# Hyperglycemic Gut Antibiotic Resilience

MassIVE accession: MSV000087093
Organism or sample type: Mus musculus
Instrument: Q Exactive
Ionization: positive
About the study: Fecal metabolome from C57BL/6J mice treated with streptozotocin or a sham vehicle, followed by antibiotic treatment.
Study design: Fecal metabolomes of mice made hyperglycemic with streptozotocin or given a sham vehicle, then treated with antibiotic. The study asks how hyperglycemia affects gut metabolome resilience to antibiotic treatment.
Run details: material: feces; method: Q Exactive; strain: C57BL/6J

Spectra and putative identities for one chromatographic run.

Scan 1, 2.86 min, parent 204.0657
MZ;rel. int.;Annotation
176.070;100.0;C10H10NO2+ loss of CO
204.065;54.2;C11H10NO3+ (precursor)
158.060;19.7;C10H8NO+ loss of CH2O2
130.065;14.0;C9H8N+ loss of C2H2O3
103.054;5.5;C8H7+
131.049;2.6;
C11H10NO3+; most likely C11H9NO3 as [M+H]+. No structure assigned. Confidence 0.99.

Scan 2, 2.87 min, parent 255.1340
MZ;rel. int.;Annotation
84.081;100.0;C5H10N+
134.096;96.4;C9H12N+
105.033;94.9;C7H5O+
209.096;75.8;
255.134;73.3;C12H19N2O4+ (precursor)
209.127;38.8;C11H17N2O2+ loss of CH2O2
192.102;17.0;C11H14NO2+ loss of CH5NO2
130.086;16.4;C6H12NO2+
197.127;15.1;C10H17N2O2+ loss of C2H2O2
191.118;13.8;C11H15N2O+ loss of CH2O2 + H2O
177.054;11.8;C10H9O3+ loss of C2H10N2O
95.049;11.2;C6H7O+
146.096;10.8;C10H12N+
167.117;10.1;C9H15N2O+ loss of C3H4O3
Composition C12H19N2O4+; not identified further. Confidence 1.00.

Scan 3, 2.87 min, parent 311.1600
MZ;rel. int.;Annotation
311.160;100.0;C15H23N2O5+ (precursor)
84.081;52.0;C5H10N+
140.070;32.1;C7H10NO2+
130.086;11.7;C6H12NO2+
86.096;8.3;C5H12N+
125.047;6.8;C6H7NO2+•
67.054;5.3;C5H7+
126.091;5.1;C7H12NO+
60.045;4.3;C2H6NO+
85.065;4.3;C5H9O+
269.148;3.8;C13H21N2O4+ loss of C2H2O
70.065;3.4;C4H8N+
69.070;3.1;C5H9+
154.086;3.0;C8H12NO2+
C15H23N2O5+; most likely C15H22N2O5 as [M+H]+. No structure assigned. Class: Carboxylic acids and derivatives. Confidence 0.98.
Ranked candidates for C15H22N2O5 [M+H]+: COc1cn(CCCCC(NC(C)=O)C(=O)O)c(C)cc1=O (in silico): 0.07; CCc1c(O)c(=O)ccn1CCCCC(NC(C)=O)C(=O)O (in silico): 0.03; none of these: 0.90

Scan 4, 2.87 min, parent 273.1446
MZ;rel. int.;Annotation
84.081;100.0;C5H10N+
185.128;63.5;C9H17N2O2+ loss of C3H4O3
227.138;50.4;C11H19N2O3+ loss of CH2O2
167.118;38.1;C9H15N2O+
255.133;15.2;C12H19N2O4+ loss of H2O
273.146;14.7;C12H21N2O5+ (precursor)
231.133;14.1;C10H19N2O4+ loss of C2H2O
126.091;13.9;C7H12NO+
122.096;10.4;C8H12N+
70.065;5.6;C4H8N+
150.091;4.1;C9H12NO+
102.055;3.9;
116.070;3.3;
209.129;3.1;
C12H21N2O5+; most likely C12H20N2O5 as [M+H]+. No structure assigned. Class: Carboxylic acids and derivatives. Confidence 0.89.
Ranked candidates for C12H20N2O5 [M+H]+: 2-acetamido-6-(4-hydroxy-2-oxopyrrolidin-1-yl)hexanoic acid, CC(=O)NC(CCCCN1CC(O)CC1=O)C(=O)O: 0.50; none of these: 0.50

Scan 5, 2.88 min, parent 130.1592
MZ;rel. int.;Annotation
130.159;100.0;C8H20N+ (precursor)
88.112;59.4;C5H14N+ loss of C3H6
84.081;13.2;
84.044;9.6;
74.096;9.6;C4H12N+ loss of C4H8
57.070;7.1;C4H9+ loss of C4H11N
86.096;2.7;C5H12N+ loss of C3H8
112.076;2.5;
71.049;2.5;
70.065;2.3;
89.940;2.0;
85.065;1.6;
56.050;1.4;
107.950;1.3;
Composition C8H20N+; not identified further. Class: Organonitrogen compounds. Confidence 1.00.

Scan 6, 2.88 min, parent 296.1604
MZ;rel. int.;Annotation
296.161;100.0;C14H22N3O4+ (precursor)
191.118;62.7;C11H15N2O+
84.081;24.0;C5H10N+
278.149;17.2;C14H20N3O3+ loss of H2O
125.071;13.2;C6H9N2O+
254.150;11.1;C12H20N3O3+ loss of C2H2O
161.107;10.4;C10H13N2+
193.134;9.1;C11H17N2O+
70.065;8.1;C4H8N+
82.065;7.8;C5H8N+
163.086;7.0;C9H11N2O+
124.063;6.7;C6H8N2O+•
86.096;6.6;C5H12N+
209.128;5.6;C11H17N2O2+ loss of C3H5NO2
C14H22N3O4+; most likely C14H21N3O4 as [M+H]+. No structure assigned. Confidence 0.90.

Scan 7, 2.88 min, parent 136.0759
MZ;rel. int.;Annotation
91.054;100.0;C7H7+ loss of CH3NO
136.076;21.7;C8H10NO+ (precursor)
Composition C8H10NO+; not identified further. Confidence 1.00.

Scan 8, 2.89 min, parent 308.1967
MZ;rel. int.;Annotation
308.196;100.0;C16H26N3O3+ (precursor)
84.081;61.6;C5H10N+
137.071;43.8;C7H9N2O+
137.107;27.2;C8H13N2+
130.086;14.5;C6H12NO2+
86.096;11.8;C5H12N+
221.164;8.1;C13H21N2O+ loss of C3H5NO2
126.091;8.0;C7H12NO+
70.065;7.9;C4H8N+
67.054;6.5;C5H7+
264.206;5.2;C15H26N3O+ loss of CO2
85.065;4.6;C5H9O+
266.184;3.7;
56.050;3.2;C3H6N+
Composition C16H26N3O3+; not identified further. Confidence 1.00.
Ranked candidates for C16H25N3O3 [M+H]+: CC(=O)NC(CCCCn1c(C)nc2c1CCCC2)C(=O)O (in silico): 0.09; CC(=O)NC(CCCCn1ccnc1C1CCCC1)C(=O)O (in silico): 0.04; none of these: 0.87

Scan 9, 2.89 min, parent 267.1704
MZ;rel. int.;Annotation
137.060;100.0;C8H9O2+
72.081;81.4;C4H10N+
267.170;70.3;C14H23N2O3+ (precursor)
250.143;53.3;C14H20NO3+ loss of NH3
179.070;14.3;C10H11O3+ loss of C4H12N2
110.060;5.0;C6H8NO+
74.060;4.1;C3H8NO+
162.055;4.0;
84.080;3.7;
96.044;3.6;
120.081;2.9;
114.091;2.5;
55.054;2.3;
221.128;2.2;
Composition C14H23N2O3+; not identified further. Confidence 1.00.

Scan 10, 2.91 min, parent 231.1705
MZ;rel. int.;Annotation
86.096;100.0;C5H12N+
72.081;93.7;C4H10N+
231.170;14.9;C11H23N2O3+ (precursor)
84.081;12.5;C5H10N+
55.054;11.0;C4H7+
126.091;7.3;
70.065;5.1;C4H8N+
132.102;4.9;C6H14NO2+ loss of C5H9NO
114.037;4.7;
185.164;4.7;C10H21N2O+ loss of CH2O2
190.050;4.3;
213.069;4.0;
69.070;3.5;
118.086;3.4;
Tentative: ValylIsoleucine (C11H22N2O3, [M+H]+), CCC(C)C(NC(=O)C(N)C(C)C)C(=O)O, or a close isomer. Ambiguous: Leucylvaline (CC(C)CC(N)C(=O)NC(C(=O)O)C(C)C) fits too.

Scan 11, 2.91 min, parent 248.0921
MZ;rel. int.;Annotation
202.086;100.0;C12H12NO2+ loss of CH2O2
123.044;32.8;C7H7O2+
165.054;18.7;C9H9O3+ loss of C4H5NO
98.984;17.4;
119.049;13.9;C8H7O+
147.044;10.3;C9H7O2+
95.049;8.9;C6H7O+
86.096;6.3;
91.054;6.2;C7H7+
146.060;6.0;C9H8NO+
200.070;5.8;C12H10NO2+ loss of CH4O2
107.049;4.3;C7H7O+
158.060;4.0;C10H8NO+ loss of C3H6O3
159.066;3.4;
C13H14NO4+; most likely C13H13NO4 as [M+H]+. No structure assigned. Class: Carboxylic acids and derivatives. Confidence 0.92.
Ranked candidates for C13H13NO4 [M+H]+: 2-(but-2-ynoylamino)-3-(4-hydroxyphenyl)propanoic acid, CC#CC(=O)NC(Cc1ccc(O)cc1)C(=O)O: 0.30; none of these: 0.70

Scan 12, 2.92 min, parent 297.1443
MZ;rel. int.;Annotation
297.143;100.0;C14H21N2O5+ (precursor)
84.081;38.5;C5H10N+
126.055;26.3;C6H8NO2+
192.100;20.4;
130.086;8.2;C6H12NO2+
210.112;7.2;C11H16NO3+ loss of C3H5NO2
86.096;7.0;C5H12N+
255.133;6.3;C12H19N2O4+ loss of C2H2O
67.054;3.8;C5H7+
126.091;3.8;C7H12NO+
194.117;3.7;C11H16NO2+
85.065;3.3;C5H9O+
70.065;3.2;C4H8N+
60.044;3.0;C2H6NO+
C14H21N2O5+; most likely C14H20N2O5 as [M+H]+. No structure assigned. Confidence 0.94.
Ranked candidates for C14H20N2O5 [M+H]+: CC(=O)NC(CCCCn1cc(O)c(=O)cc1C)C(=O)O (in silico): 0.10; CC(=O)NC(CCCCn1ccc(=O)c(O)c1C)C(=O)O (in silico): 0.07; none of these: 0.83

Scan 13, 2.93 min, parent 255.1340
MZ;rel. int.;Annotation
134.096;100.0;C9H12N+
84.081;81.1;C5H10N+
255.133;63.0;C12H19N2O4+ (precursor)
105.033;51.6;C7H5O+
209.096;42.9;
209.128;40.0;C11H17N2O2+ loss of CH2O2
192.102;28.1;C11H14NO2+ loss of CH5NO2
197.128;20.3;C10H17N2O2+ loss of C2H2O2
146.096;15.9;C10H12N+
191.118;13.1;C11H15N2O+ loss of CH2O2 + H2O
130.086;10.0;C6H12NO2+
174.091;8.9;C11H12NO+ loss of CH7NO3
82.065;7.1;C5H8N+
237.123;6.7;C12H17N2O3+ loss of H2O
Composition C12H19N2O4+; not identified further. Class: Carboxylic acids and derivatives. May be an in-source fragment. Confidence 1.00.

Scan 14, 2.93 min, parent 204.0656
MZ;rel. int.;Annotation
176.070;100.0;C10H10NO2+ loss of CO
204.065;53.6;C11H10NO3+ (precursor)
158.060;18.6;C10H8NO+ loss of CH2O2
130.065;15.7;C9H8N+ loss of C2H2O3
103.054;5.1;C8H7+
86.096;3.4;
72.080;3.0;
100.039;2.6;
123.080;2.3;
131.049;2.3;
158.117;2.1;
132.102;2.1;
186.112;2.0;
C11H10NO3+; most likely C11H9NO3 as [M+H]+. No structure assigned. Confidence 0.99.

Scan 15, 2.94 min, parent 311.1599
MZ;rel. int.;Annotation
311.159;100.0;C15H23N2O5+ (precursor)
84.081;48.4;C5H10N+
140.070;30.5;C7H10NO2+
130.086;10.3;C6H12NO2+
86.096;9.7;C5H12N+
125.047;9.1;C6H7NO2+•
67.054;5.5;C5H7+
85.065;5.1;C5H9O+
126.091;5.0;C7H12NO+
60.044;4.3;C2H6NO+
269.149;4.2;C13H21N2O4+ loss of C2H2O
110.096;3.4;C7H12N+
69.070;3.2;C5H9+
224.127;2.9;C12H18NO3+ loss of C3H5NO2
C15H23N2O5+; most likely C15H22N2O5 as [M+H]+. No structure assigned. Class: Carboxylic acids and derivatives. Confidence 0.97.
Ranked candidates for C15H22N2O5 [M+H]+: COc1cn(CCCCC(NC(C)=O)C(=O)O)c(C)cc1=O (in silico): 0.07; CCc1c(O)c(=O)ccn1CCCCC(NC(C)=O)C(=O)O (in silico): 0.03; none of these: 0.90

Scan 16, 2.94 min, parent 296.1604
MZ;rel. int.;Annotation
296.160;100.0;C14H22N3O4+ (precursor)
191.118;74.7;C11H15N2O+
84.081;24.3;C5H10N+
125.071;12.5;C6H9N2O+
254.150;11.9;C12H20N3O3+ loss of C2H2O
278.149;11.6;C14H20N3O3+ loss of H2O
193.133;9.5;C11H17N2O+
163.087;9.5;C9H11N2O+
70.065;8.5;C4H8N+
134.096;8.1;C9H12N+
82.065;5.8;C5H8N+
124.063;5.7;
209.128;5.5;C11H17N2O2+ loss of C3H5NO2
210.160;5.4;C11H20N3O+ loss of C3H2O3
C14H22N3O4+; most likely C14H21N3O4 as [M+H]+. No structure assigned. Confidence 0.91.

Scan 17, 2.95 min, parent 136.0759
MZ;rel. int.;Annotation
91.054;100.0;C7H7+ loss of CH3NO
136.076;21.9;C8H10NO+ (precursor)
Composition C8H10NO+; not identified further. Class: Benzene and substituted derivatives. Confidence 1.00.

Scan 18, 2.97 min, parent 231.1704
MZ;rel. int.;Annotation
72.081;100.0;C4H10N+
86.096;74.4;C5H12N+
231.169;12.8;C11H23N2O3+ (precursor)
55.054;10.8;C4H7+
190.050;6.2;
132.102;5.6;C6H14NO2+ loss of C5H9NO
84.081;5.2;C5H10N+
114.037;5.0;
185.165;4.0;C10H21N2O+ loss of CH2O2
70.065;3.1;C4H8N+
118.086;2.5;
69.070;2.3;
126.091;2.0;
[M+H]+, C11H22N2O3, CCC(C)C(NC(=O)C(N)C(C)C)C(=O)O, ValylIsoleucine [level 2] Isomers are not excluded.

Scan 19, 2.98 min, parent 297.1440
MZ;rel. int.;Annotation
297.144;100.0;C14H21N2O5+ (precursor)
84.081;34.2;C5H10N+
126.055;25.8;C6H8NO2+
192.100;22.5;
130.086;8.0;C6H12NO2+
210.112;7.4;C11H16NO3+ loss of C3H5NO2
255.133;6.7;C12H19N2O4+ loss of C2H2O
86.096;6.3;C5H12N+
192.114;4.7;C12H16O2+•
194.117;4.4;C11H16NO2+
70.065;3.9;C4H8N+
164.070;3.5;C9H10NO2+
67.054;3.3;C5H7+
126.091;3.0;C7H12NO+
C14H21N2O5+; most likely C14H20N2O5 as [M+H]+. No structure assigned. Confidence 0.94.
Ranked candidates for C14H20N2O5 [M+H]+: CC(=O)NC(CCCCn1cc(O)c(=O)cc1C)C(=O)O (in silico): 0.07; CC(=O)NC(CCCCn1ccc(=O)c(O)c1C)C(=O)O (in silico): 0.05; CC(=O)NC(CCCCNCC(=O)c1ccco1)C(=O)O (in silico): 0.04; none of these: 0.84

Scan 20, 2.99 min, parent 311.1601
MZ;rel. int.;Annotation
311.159;100.0;C15H23N2O5+ (precursor)
84.081;45.0;C5H10N+
140.070;30.9;C7H10NO2+
130.086;11.4;C6H12NO2+
86.096;8.4;C5H12N+
125.047;8.2;C6H7NO2+•
67.054;4.8;C5H7+
85.065;4.5;C5H9O+
60.044;4.4;C2H6NO+
126.091;4.3;C7H12NO+
269.149;3.8;C13H21N2O4+ loss of C2H2O
69.070;3.3;C5H9+
224.127;3.3;C12H18NO3+ loss of C3H5NO2
110.096;2.8;C7H12N+
C15H23N2O5+; most likely C15H22N2O5 as [M+H]+. No structure assigned. Confidence 0.98.
Ranked candidates for C15H22N2O5 [M+H]+: COc1cn(CCCCC(NC(C)=O)C(=O)O)c(C)cc1=O (in silico): 0.07; CCc1c(O)c(=O)ccn1CCCCC(NC(C)=O)C(=O)O (in silico): 0.03; none of these: 0.90

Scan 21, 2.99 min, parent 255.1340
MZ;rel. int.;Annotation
84.081;100.0;C5H10N+
105.033;70.0;C7H5O+
134.096;64.6;C9H12N+
209.096;64.2;
255.134;56.4;C12H19N2O4+ (precursor)
209.128;37.2;C11H17N2O2+ loss of CH2O2
192.101;16.7;C11H14NO2+ loss of CH5NO2
197.128;15.9;C10H17N2O2+ loss of C2H2O2
191.118;12.3;C11H15N2O+ loss of CH2O2 + H2O
167.117;12.1;C9H15N2O+ loss of C3H4O3
82.065;11.9;C5H8N+
146.096;10.1;C10H12N+
177.054;9.4;C10H9O3+ loss of C2H10N2O
130.086;9.2;C6H12NO2+
Composition C12H19N2O4+; not identified further. May be an in-source fragment. Confidence 1.00.

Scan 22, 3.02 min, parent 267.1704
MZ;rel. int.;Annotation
137.059;100.0;C8H9O2+
72.081;79.7;C4H10N+
267.170;73.7;C14H23N2O3+ (precursor)
250.143;51.8;C14H20NO3+ loss of NH3
179.070;14.1;C10H11O3+ loss of C4H12N2
74.060;8.8;C3H8NO+
84.081;6.5;C5H10N+
120.081;6.0;C8H10N+
110.060;5.7;C6H8NO+
162.055;4.1;
112.087;4.1;
166.086;4.0;
221.128;3.6;
190.050;3.2;
Composition C14H23N2O3+; not identified further. Confidence 1.00.

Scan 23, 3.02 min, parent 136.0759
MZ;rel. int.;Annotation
91.054;100.0;C7H7+ loss of CH3NO
136.075;20.0;C8H10NO+ (precursor)
Composition C8H10NO+; not identified further. Confidence 1.00.

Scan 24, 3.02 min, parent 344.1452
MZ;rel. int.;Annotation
86.096;100.0;C5H12N+
70.029;70.7;C3H4NO+
298.139;51.6;C13H20N3O5+ loss of CH2O2
70.065;38.5;C4H8N+
84.081;26.3;C5H10N+
132.102;21.5;C6H14NO2+
185.055;18.9;C7H9N2O4+
213.050;12.5;C8H9N2O5+
139.050;11.1;C6H7N2O2+
157.061;10.1;C6H9N2O3+
116.071;9.8;C5H10NO2+
72.081;8.9;C4H10N+
326.133;8.5;C14H20N3O6+ loss of H2O
69.070;5.2;C5H9+
Composition C14H22N3O7+; not identified further. Another ion of the same compound would help confirm this. Confidence 0.93.

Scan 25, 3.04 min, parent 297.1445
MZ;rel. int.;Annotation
297.143;100.0;C14H21N2O5+ (precursor)
84.081;37.8;C5H10N+
192.101;28.6;C11H14NO2+
126.055;25.3;C6H8NO2+
210.112;9.3;C11H16NO3+ loss of C3H5NO2
130.086;7.9;C6H12NO2+
255.133;7.5;C12H19N2O4+ loss of C2H2O
86.096;6.2;C5H12N+
122.071;4.9;
194.117;4.7;C11H16NO2+
126.091;4.2;C7H12NO+
67.054;3.9;C5H7+
164.070;3.7;C9H10NO2+
85.065;3.3;C5H9O+
Composition C14H21N2O5+; not identified further. Confidence 0.99.

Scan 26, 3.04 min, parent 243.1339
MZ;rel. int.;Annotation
115.086;100.0;C5H11N2O+
225.123;67.9;C11H17N2O3+ loss of H2O
70.065;53.0;C4H8N+
243.133;19.0;C11H19N2O4+ (precursor)
84.081;18.6;C5H10N+
101.059;13.5;C5H9O2+
55.054;12.5;C4H7+
111.044;11.9;C6H7O2+
197.128;11.0;C10H17N2O2+ loss of CH2O2
154.087;9.9;C8H12NO2+ loss of C3H7NO2
121.064;9.1;C8H9O+
181.133;7.6;C10H17N2O+ loss of CH2O3
110.060;7.0;C6H8NO+
83.049;6.8;C5H7O+
C11H19N2O4+; most likely C11H18N2O4 as [M+H]+. No structure assigned. Class: Carboxylic acids and derivatives. Confidence 0.85.
Ranked candidates for C11H18N2O4 [M+H]+: 6-oxo-6-[(2-oxopiperidin-3-yl)amino]hexanoic acid, O=C(O)CCCCC(=O)NC1CCCNC1=O: 0.49; none of these: 0.51

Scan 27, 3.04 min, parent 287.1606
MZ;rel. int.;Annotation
84.081;100.0;C5H10N+
140.107;51.9;C8H14NO+
287.159;31.3;C13H23N2O5+ (precursor)
245.149;24.2;C11H21N2O4+ loss of C2H2O
241.154;19.4;C12H21N2O3+ loss of CH2O2
70.065;16.3;C4H8N+
185.128;16.3;C9H17N2O2+
269.149;15.0;C13H21N2O4+ loss of H2O
126.091;14.5;C7H12NO+
130.086;12.5;C6H12NO2+
199.144;11.7;C10H19N2O2+ loss of C3H4O3
72.081;9.1;C4H10N+
86.096;7.4;C5H12N+
99.044;7.2;C5H7O2+
C13H23N2O5+; most likely C13H22N2O5 as [M+H]+. No structure assigned. Confidence 0.92.
Ranked candidates for C13H22N2O5 [M+H]+: CC(=O)NC(CCCCN1CCCC1C(=O)O)C(=O)O (in silico): 0.19; none of these: 0.81

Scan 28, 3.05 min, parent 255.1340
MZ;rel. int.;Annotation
84.081;100.0;C5H10N+
105.033;90.3;C7H5O+
209.096;78.0;
255.134;60.9;C12H19N2O4+ (precursor)
134.096;38.7;C9H12N+
209.127;21.9;
167.118;14.0;C9H15N2O+ loss of C3H4O3
82.065;12.8;C5H8N+
192.101;12.8;C11H14NO2+ loss of CH5NO2
237.123;12.4;C12H17N2O3+ loss of H2O
70.065;11.7;C4H8N+
150.091;11.4;C9H12NO+
177.054;10.7;C10H9O3+ loss of C2H10N2O
130.086;10.1;C6H12NO2+
Composition C12H19N2O4+; not identified further. Class: Carboxylic acids and derivatives. May be an in-source fragment. Confidence 1.00.

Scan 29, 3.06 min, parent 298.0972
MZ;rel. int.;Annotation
136.062;100.0;C5H6N5+
84.081;24.8;
126.055;13.4;
192.101;9.9;
193.106;6.6;
61.011;5.9;C2H5S+
298.098;5.8;C11H16N5O3S+ (precursor)
86.096;5.0;
130.086;5.0;
85.084;4.1;
127.058;3.7;
75.026;3.0;C3H7S+
210.111;2.8;
255.133;2.7;
Tentative: 5'-methylthioadenosine (C11H15N5O3S, [M+H]+), CSCC1OC(n2cnc3c(N)ncnc32)C(O)C1O, or a close isomer.

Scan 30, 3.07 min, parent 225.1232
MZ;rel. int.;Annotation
161.107;100.0;C10H13N2+ loss of CH2O2 + H2O
207.113;89.5;C11H15N2O2+ loss of H2O
225.123;50.8;C11H17N2O3+ (precursor)
134.096;21.8;C9H12N+ loss of C2H5NO3
84.081;14.3;C5H10N+
82.065;9.6;C5H8N+
179.117;9.1;C10H15N2O+ loss of CH2O2
55.054;8.8;C4H7+
70.065;7.8;C4H8N+
115.086;7.6;C5H11N2O+
93.070;7.3;C7H9+
94.073;7.2;
197.128;6.6;C10H17N2O2+ loss of CO
147.091;6.6;C9H11N2+ loss of C2H6O3
Composition C11H17N2O3+; not identified further. Confidence 1.00.
